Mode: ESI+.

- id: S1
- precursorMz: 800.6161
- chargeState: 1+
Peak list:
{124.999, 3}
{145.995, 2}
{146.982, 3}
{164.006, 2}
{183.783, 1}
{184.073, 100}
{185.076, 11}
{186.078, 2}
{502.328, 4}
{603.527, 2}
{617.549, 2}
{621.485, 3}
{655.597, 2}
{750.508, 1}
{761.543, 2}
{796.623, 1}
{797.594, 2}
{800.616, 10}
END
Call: Ion C45H87NO8P+, likely [M+H]+ of C45H86NO8P; structure open. Likely class: Glycerophospholipids. (p = 0.98). Elutes at 978 s.
Fragment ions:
800.616 = precursor
502.328 = C26H49NO6P+
184.073 = C5H15NO4P+

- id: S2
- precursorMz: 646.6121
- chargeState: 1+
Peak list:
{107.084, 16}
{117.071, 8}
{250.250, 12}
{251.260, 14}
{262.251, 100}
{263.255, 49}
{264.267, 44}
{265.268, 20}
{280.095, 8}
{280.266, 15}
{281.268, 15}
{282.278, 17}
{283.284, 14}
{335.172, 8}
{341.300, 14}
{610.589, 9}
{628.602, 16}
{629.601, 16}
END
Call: Cer 42:3;O2, C42H79NO3, [M+H]+; ceramide by its class-specific fragments. Elutes at 876 s.
Fragment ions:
628.602 = C42H78NO2+ loss of H2O
610.589 = C42H76NO+ loss of 2 H2O
282.278 = C18H36NO+
264.267 = C18H34N+
262.251 = C18H32N+
117.071 = C9H9+

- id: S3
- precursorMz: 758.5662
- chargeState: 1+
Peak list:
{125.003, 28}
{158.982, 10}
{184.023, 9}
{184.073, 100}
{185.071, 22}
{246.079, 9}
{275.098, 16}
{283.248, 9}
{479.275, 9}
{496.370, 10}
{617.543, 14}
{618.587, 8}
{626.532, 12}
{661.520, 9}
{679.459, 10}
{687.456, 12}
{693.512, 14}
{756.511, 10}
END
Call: Ion formula C42H81NO8P+; adduct and structure open. Likely class: Glycerophospholipids. (p = 0.94). Elutes at 967 s.
Fragment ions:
479.275 = C23H44O8P+
184.073 = C5H15NO4P+
184.023 = C7H6NO5+
158.982 = C5H4O4P+

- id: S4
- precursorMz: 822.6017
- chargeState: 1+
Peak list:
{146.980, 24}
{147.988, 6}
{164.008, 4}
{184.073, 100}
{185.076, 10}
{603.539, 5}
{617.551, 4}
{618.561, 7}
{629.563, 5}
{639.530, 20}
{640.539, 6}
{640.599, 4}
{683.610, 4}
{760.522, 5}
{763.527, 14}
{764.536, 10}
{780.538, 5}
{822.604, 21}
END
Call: Ion formula C45H86NNaO8P+; adduct and structure open. Likely class: Glycerophospholipids. This ion alone may not settle the call. (p = 0.90). Elutes at 979 s.
Fragment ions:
822.604 = precursor
763.527 = C42H77NaO8P+ loss of C3H9N
683.610 = C42H84O4P+
164.008 = C2H8NNaO4P+
146.980 = C2H5NaO4P+

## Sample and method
Species: Mus musculus
MS platform: maXis
Preparation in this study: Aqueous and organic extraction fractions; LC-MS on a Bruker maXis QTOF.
Run details: extract: aqueous
Data set: Mouse dataset
Keywords: Mouse
